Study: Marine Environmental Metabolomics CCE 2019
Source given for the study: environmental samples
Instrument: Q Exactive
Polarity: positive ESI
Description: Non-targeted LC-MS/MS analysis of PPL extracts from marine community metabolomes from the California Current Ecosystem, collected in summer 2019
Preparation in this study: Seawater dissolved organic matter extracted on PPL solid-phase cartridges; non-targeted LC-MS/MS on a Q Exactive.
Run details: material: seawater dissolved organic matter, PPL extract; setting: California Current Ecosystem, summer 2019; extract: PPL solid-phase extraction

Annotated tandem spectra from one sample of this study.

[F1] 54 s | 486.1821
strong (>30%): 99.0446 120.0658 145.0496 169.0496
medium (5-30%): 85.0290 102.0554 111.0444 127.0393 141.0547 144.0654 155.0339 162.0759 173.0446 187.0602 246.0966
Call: The ion is C18H32NO14+. Estimated probability 0.99.
Annotated peaks: 85.0290 C4H5O2+; 99.0446 C5H7O2+; 102.0554 C4H8NO2+; 111.0444 C6H7O2+; 120.0658 C4H10NO3+; 127.0393 C6H7O3+; 141.0547 C7H9O3+; 144.0654 C6H10NO3+; 145.0496 C6H9O4+; 155.0339 C7H7O4+; 162.0759 C6H12NO4+; 169.0496 C8H9O4+; 173.0446 C7H9O5+; 187.0602 C8H11O5+

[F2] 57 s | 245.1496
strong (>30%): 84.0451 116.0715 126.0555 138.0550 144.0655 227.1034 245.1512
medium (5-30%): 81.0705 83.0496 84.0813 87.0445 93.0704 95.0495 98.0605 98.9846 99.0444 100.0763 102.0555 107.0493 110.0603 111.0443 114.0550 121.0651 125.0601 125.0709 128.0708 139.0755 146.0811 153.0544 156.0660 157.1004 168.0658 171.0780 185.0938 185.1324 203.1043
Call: The ion is C11H21N2O4+. Estimated probability 0.99.
Annotated peaks: 81.0705 C6H9+ (loss of C5H12N2O4); 83.0496 C5H7O+ (loss of C6H14N2O3); 84.0451 C4H6NO+ (loss of C7H15NO3); 84.0813 C5H10N+ (loss of C6H11NO4); 87.0445 C4H7O2+ (loss of C7H14N2O2); 93.0704 C7H9+ (loss of C4H12N2O4); 95.0495 C6H7O+ (loss of C5H14N2O3); 98.0605 C5H8NO+ (loss of C6H13NO3); 99.0444 C5H7O2+ (loss of C6H14N2O2); 100.0763 C5H10NO+ (loss of C6H11NO3); 102.0555 C4H8NO2+ (loss of C7H13NO2); 107.0493 C7H7O+ (loss of C4H14N2O3); 110.0603 C6H8NO+ (loss of C5H13NO3); 111.0443 C6H7O2+ (loss of C5H14N2O2); 114.0550 C5H8NO2+ (loss of C6H13NO2); 116.0715 C5H10NO2+ (loss of C6H11NO2); 121.0651 C8H9O+ (loss of C3H12N2O3); 125.0601 C7H9O2+ (loss of C4H12N2O2); 125.0709 C6H9N2O+ (loss of C5H12O3); 126.0555 C6H8NO2+ (loss of C5H13NO2); 128.0708 C6H10NO2+ (loss of C5H11NO2); 139.0755 C8H11O2+ (loss of C3H10N2O2); 144.0655 C6H10NO3+ (loss of C5H11NO); 146.0811 C6H12NO3+ (loss of C5H9NO); 153.0544 C8H9O3+ (loss of C3H12N2O); 156.0660 C7H10NO3+ (loss of C4H11NO); 168.0658 C8H10NO3+ (loss of C3H11NO); 245.1512 C11H21N2O4+ precursor

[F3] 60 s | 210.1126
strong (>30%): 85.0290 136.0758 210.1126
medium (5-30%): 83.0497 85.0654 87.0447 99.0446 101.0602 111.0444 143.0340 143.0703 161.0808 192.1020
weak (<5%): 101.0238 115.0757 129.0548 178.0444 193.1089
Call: The ion is C11H16NO3+. Estimated probability 1.00.
Annotated peaks: 83.0497 C5H7O+ (loss of C6H9NO2); 85.0290 C4H5O2+ (loss of C7H11NO); 85.0654 C5H9O+ (loss of C6H7NO2); 87.0447 C4H7O2+ (loss of C7H9NO); 99.0446 C5H7O2+ (loss of C6H9NO); 101.0238 C4H5O3+ (loss of C7H11N); 101.0602 C5H9O2+ (loss of C6H7NO); 111.0444 C6H7O2+ (loss of C5H9NO); 115.0757 C6H11O2+ (loss of C5H5NO); 129.0548 C6H9O3+ (loss of C5H7N); 136.0758 C8H10NO+ (loss of C3H6O2); 143.0703 C7H11O3+ (loss of C4H5N); 192.1020 C11H14NO2+ (loss of H2O); 210.1126 C11H16NO3+ precursor

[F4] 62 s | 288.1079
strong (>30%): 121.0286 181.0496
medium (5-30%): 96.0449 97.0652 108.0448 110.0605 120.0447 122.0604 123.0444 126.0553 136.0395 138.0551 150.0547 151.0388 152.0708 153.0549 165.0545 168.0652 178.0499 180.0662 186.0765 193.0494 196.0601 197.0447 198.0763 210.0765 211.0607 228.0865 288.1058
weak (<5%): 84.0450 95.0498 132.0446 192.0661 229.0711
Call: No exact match. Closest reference: N-acetylneuraminate, CC(=O)NC1C(O)CC(O)(C(=O)O)OC1C(O)C(O)CO ([M+H-2H2O]+ 274.0921), shifted by +14.0157 (+CH2). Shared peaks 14, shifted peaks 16. That gives C12H18NO7+. Most simply one more CH2 (methylated form or homolog), position undetermined. The scaffold is a hypothesis.
Annotated peaks: 84.0450 C4H6NO+; 95.0498 C6H7O+ (loss of C6H11NO6); 96.0449 C5H6NO+ (loss of C7H12O6); 108.0448 C6H6NO+ (loss of C6H12O6); 110.0605 C6H8NO+ (loss of C6H10O6); 120.0447 C7H6NO+ (loss of C5H12O6); 121.0286 C7H5O2+ (loss of C5H13NO5); 122.0604 C7H8NO+ (loss of C5H10O6); 123.0444 C7H7O2+ (loss of C5H11NO5); 126.0553 C6H8NO2+ (loss of C6H10O5); 132.0446 C8H6NO+ (loss of C4H12O6); 136.0395 C7H6NO2+ (loss of C5H12O5); 138.0551 C7H8NO2+ (loss of C5H10O5); 150.0547 C8H8NO2+ (loss of C4H10O5); 151.0388 C8H7O3+ (loss of C4H11NO4); 152.0708 C8H10NO2+ (loss of C4H8O5); 165.0545 C9H9O3+ (loss of C3H9NO4); 168.0652 C8H10NO3+ (loss of C4H8O4); 178.0499 C9H8NO3+ (loss of C3H10O4); 180.0662 C9H10NO3+ (loss of C3H8O4); 181.0496 C9H9O4+ (loss of C3H9NO3); 186.0765 C8H12NO4+ (loss of C4H6O3); 192.0661 C10H10NO3+ (loss of C2H8O4); 193.0494 C10H9O4+ (loss of C2H9NO3); 196.0601 C9H10NO4+ (loss of C3H8O3); 197.0447 C9H9O5+ (loss of C3H9NO2); 198.0763 C9H12NO4+ (loss of C3H6O3); 210.0765 C10H12NO4+ (loss of C2H6O3); 211.0607 C10H11O5+ (loss of C2H7NO2); 228.0865 C10H14NO5+ (loss of C2H4O2); 229.0711 C10H13O6+ (loss of C2H5NO); 288.1058 C12H18NO7+ precursor

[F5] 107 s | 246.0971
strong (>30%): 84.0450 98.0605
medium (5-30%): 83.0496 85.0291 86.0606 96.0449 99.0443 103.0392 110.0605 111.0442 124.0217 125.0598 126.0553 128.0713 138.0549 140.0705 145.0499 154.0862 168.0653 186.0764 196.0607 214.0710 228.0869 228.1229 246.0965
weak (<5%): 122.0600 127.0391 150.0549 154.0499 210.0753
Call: The ion is C10H16NO6+. Estimated probability 1.00.
Annotated peaks: 83.0496 C5H7O+ (loss of C5H9NO5); 84.0450 C4H6NO+ (loss of C6H10O5); 85.0291 C4H5O2+ (loss of C6H11NO4); 86.0606 C4H8NO+ (loss of C6H8O5); 96.0449 C5H6NO+ (loss of C5H10O5); 98.0605 C5H8NO+ (loss of C5H8O5); 99.0443 C5H7O2+ (loss of C5H9NO4); 103.0392 C4H7O3+ (loss of C6H9NO3); 110.0605 C6H8NO+ (loss of C4H8O5); 111.0442 C6H7O2+ (loss of C4H9NO4); 122.0600 C7H8NO+ (loss of C3H8O5); 125.0598 C7H9O2+ (loss of C3H7NO4); 126.0553 C6H8NO2+ (loss of C4H8O4); 127.0391 C6H7O3+ (loss of C4H9NO3); 128.0713 C6H10NO2+ (loss of C4H6O4); 138.0549 C7H8NO2+ (loss of C3H8O4); 140.0705 C7H10NO2+ (loss of C3H6O4); 145.0499 C6H9O4+ (loss of C4H7NO2); 150.0549 C8H8NO2+ (loss of C2H8O4); 154.0499 C7H8NO3+ (loss of C3H8O3); 154.0862 C8H12NO2+ (loss of C2H4O4); 168.0653 C8H10NO3+ (loss of C2H6O3); 186.0764 C8H12NO4+ (loss of C2H4O2); 196.0607 C9H10NO4+ (loss of CH6O2); 214.0710 C9H12NO5+ (loss of CH4O); 228.0869 C10H14NO5+ (loss of H2O); 246.0965 C10H16NO6+ precursor

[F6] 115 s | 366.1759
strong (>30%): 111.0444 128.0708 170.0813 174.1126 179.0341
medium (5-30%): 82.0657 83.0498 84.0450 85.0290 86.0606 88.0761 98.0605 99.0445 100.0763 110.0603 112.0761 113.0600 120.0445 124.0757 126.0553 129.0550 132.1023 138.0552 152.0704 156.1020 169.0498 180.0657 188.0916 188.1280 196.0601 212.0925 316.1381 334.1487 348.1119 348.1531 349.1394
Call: Ion C15H28NO9+, likely [M+H]+ of C15H27NO9; structure open. Class: Organooxygen compounds. Estimated probability 0.97.
Annotated peaks: 82.0657 C5H8N+; 83.0498 C5H7O+; 84.0450 C4H6NO+; 85.0290 C4H5O2+; 86.0606 C4H8NO+; 88.0761 C4H10NO+; 98.0605 C5H8NO+; 99.0445 C5H7O2+; 100.0763 C5H10NO+; 110.0603 C6H8NO+; 111.0444 C6H7O2+; 112.0761 C6H10NO+; 113.0600 C6H9O2+; 120.0445 C7H6NO+; 124.0757 C7H10NO+; 126.0553 C6H8NO2+; 128.0708 C6H10NO2+; 129.0550 C6H9O3+; 132.1023 C6H14NO2+; 138.0552 C7H8NO2+; 152.0704 C8H10NO2+; 156.1020 C8H14NO2+; 169.0498 C8H9O4+ (loss of C7H19NO5); 170.0813 C8H12NO3+ (loss of C7H16O6); 174.1126 C8H16NO3+ (loss of C7H12O6); 179.0341 C9H7O4+ (loss of C6H21NO5); 180.0657 C9H10NO3+ (loss of C6H18O6); 188.0916 C8H14NO4+ (loss of C7H14O5); 188.1280 C9H18NO3+ (loss of C6H10O6); 196.0601 C9H10NO4+ (loss of C6H18O5)

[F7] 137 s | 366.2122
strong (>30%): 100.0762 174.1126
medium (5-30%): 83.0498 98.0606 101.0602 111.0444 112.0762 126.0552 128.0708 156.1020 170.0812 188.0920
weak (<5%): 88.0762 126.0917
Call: Ion C16H32NO8+, likely [M+H]+ of C16H31NO8; structure open. Class: Organooxygen compounds. Estimated probability 0.90.
Annotated peaks: 83.0498 C5H7O+; 88.0762 C4H10NO+; 98.0606 C5H8NO+; 100.0762 C5H10NO+; 101.0602 C5H9O2+; 111.0444 C6H7O2+; 112.0762 C6H10NO+; 126.0552 C6H8NO2+; 126.0917 C7H12NO+; 128.0708 C6H10NO2+; 156.1020 C8H14NO2+; 170.0812 C8H12NO3+ (loss of C8H20O5); 174.1126 C8H16NO3+ (loss of C8H16O5); 188.0920 C8H14NO4+ (loss of C8H18O4)

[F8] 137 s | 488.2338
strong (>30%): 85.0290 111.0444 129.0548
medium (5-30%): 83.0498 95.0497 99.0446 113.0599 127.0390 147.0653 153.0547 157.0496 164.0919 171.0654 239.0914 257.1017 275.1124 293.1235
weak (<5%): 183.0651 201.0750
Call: Ion C19H38NO13+, likely [M+NH4]+ of C19H34O13; structure open. Class: Organooxygen compounds. Estimated probability 0.96.
Annotated peaks: 83.0498 C5H7O+; 85.0290 C4H5O2+; 95.0497 C6H7O+; 99.0446 C5H7O2+; 111.0444 C6H7O2+; 113.0599 C6H9O2+; 127.0390 C6H7O3+; 129.0548 C6H9O3+; 147.0653 C6H11O4+; 153.0547 C8H9O3+; 157.0496 C7H9O4+; 164.0919 C6H14NO4+; 171.0654 C8H11O4+; 183.0651 C9H11O4+; 239.0914 C12H15O5+; 257.1017 C12H17O6+; 293.1235 C12H21O8+ (loss of C7H17NO5)

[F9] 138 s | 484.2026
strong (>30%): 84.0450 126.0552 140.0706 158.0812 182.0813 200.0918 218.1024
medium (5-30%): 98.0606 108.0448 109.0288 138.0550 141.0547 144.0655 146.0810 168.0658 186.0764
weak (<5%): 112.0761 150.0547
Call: The ion is C19H34NO13+. Class: Organooxygen compounds. Estimated probability 0.97.
Annotated peaks: 84.0450 C4H6NO+; 98.0606 C5H8NO+; 108.0448 C6H6NO+; 109.0288 C6H5O2+; 112.0761 C6H10NO+; 126.0552 C6H8NO2+; 138.0550 C7H8NO2+; 140.0706 C7H10NO2+; 141.0547 C7H9O3+; 144.0655 C6H10NO3+; 146.0810 C6H12NO3+; 150.0547 C8H8NO2+; 158.0812 C7H12NO3+; 168.0658 C8H10NO3+; 182.0813 C9H12NO3+; 186.0764 C8H12NO4+; 200.0918 C9H14NO4+; 218.1024 C9H16NO5+

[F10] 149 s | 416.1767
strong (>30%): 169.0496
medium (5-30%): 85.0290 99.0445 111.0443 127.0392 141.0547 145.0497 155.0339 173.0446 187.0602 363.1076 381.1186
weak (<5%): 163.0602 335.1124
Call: Ion C15H30NO12+, likely [M+NH4]+ of C15H26O12; structure open. Estimated probability 0.97.
Annotated peaks: 85.0290 C4H5O2+; 99.0445 C5H7O2+; 111.0443 C6H7O2+; 127.0392 C6H7O3+; 141.0547 C7H9O3+; 145.0497 C6H9O4+; 155.0339 C7H7O4+; 163.0602 C6H11O5+; 169.0496 C8H9O4+; 173.0446 C7H9O5+; 187.0602 C8H11O5+

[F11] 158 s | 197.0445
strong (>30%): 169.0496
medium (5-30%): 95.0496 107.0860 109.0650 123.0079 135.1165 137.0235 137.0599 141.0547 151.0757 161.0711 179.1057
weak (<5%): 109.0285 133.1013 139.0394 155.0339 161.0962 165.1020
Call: The ion is C9H9O5+. Estimated probability 0.99.
Annotated peaks: 95.0496 C6H7O+ (loss of C3H2O4); 109.0285 C6H5O2+ (loss of C3H4O3); 109.0650 C7H9O+ (loss of C2O4); 137.0235 C7H5O3+ (loss of C2H4O2); 139.0394 C7H7O3+ (loss of C2H2O2); 141.0547 C7H9O3+ (loss of C2O2); 155.0339 C7H7O4+ (loss of C2H2O); 169.0496 C8H9O4+ (loss of CO)

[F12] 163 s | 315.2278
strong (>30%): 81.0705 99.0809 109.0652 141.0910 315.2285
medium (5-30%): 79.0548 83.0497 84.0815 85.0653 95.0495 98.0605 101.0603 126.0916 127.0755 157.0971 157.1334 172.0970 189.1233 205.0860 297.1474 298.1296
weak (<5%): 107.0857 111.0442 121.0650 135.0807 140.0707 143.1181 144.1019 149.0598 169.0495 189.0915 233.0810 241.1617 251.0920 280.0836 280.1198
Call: The ion is C16H31N2O4+. Estimated probability 0.95.
Annotated peaks: 79.0548 C6H7+; 81.0705 C6H9+; 83.0497 C5H7O+; 84.0815 C5H10N+; 85.0653 C5H9O+; 95.0495 C6H7O+; 98.0605 C5H8NO+; 99.0809 C6H11O+; 101.0603 C5H9O2+; 107.0857 C8H11+; 109.0652 C7H9O+; 111.0442 C6H7O2+; 121.0650 C8H9O+ (loss of C8H22N2O3); 126.0916 C7H12NO+ (loss of C9H19NO3); 127.0755 C7H11O2+ (loss of C9H20N2O2); 135.0807 C9H11O+ (loss of C7H20N2O3); 140.0707 C7H10NO2+ (loss of C9H21NO2); 141.0910 C8H13O2+ (loss of C8H18N2O2); 143.1181 C7H15N2O+ (loss of C9H16O3); 144.1019 C7H14NO2+ (loss of C9H17NO2); 149.0598 C9H9O2+ (loss of C7H22N2O2); 157.0971 C7H13N2O2+ (loss of C9H18O2); 157.1334 C8H17N2O+ (loss of C8H14O3); 169.0495 C8H9O4+ (loss of C8H22N2); 172.0970 C8H14NO3+ (loss of C8H17NO); 189.1233 C8H17N2O3+ (loss of C8H14O); 315.2285 C16H31N2O4+ precursor
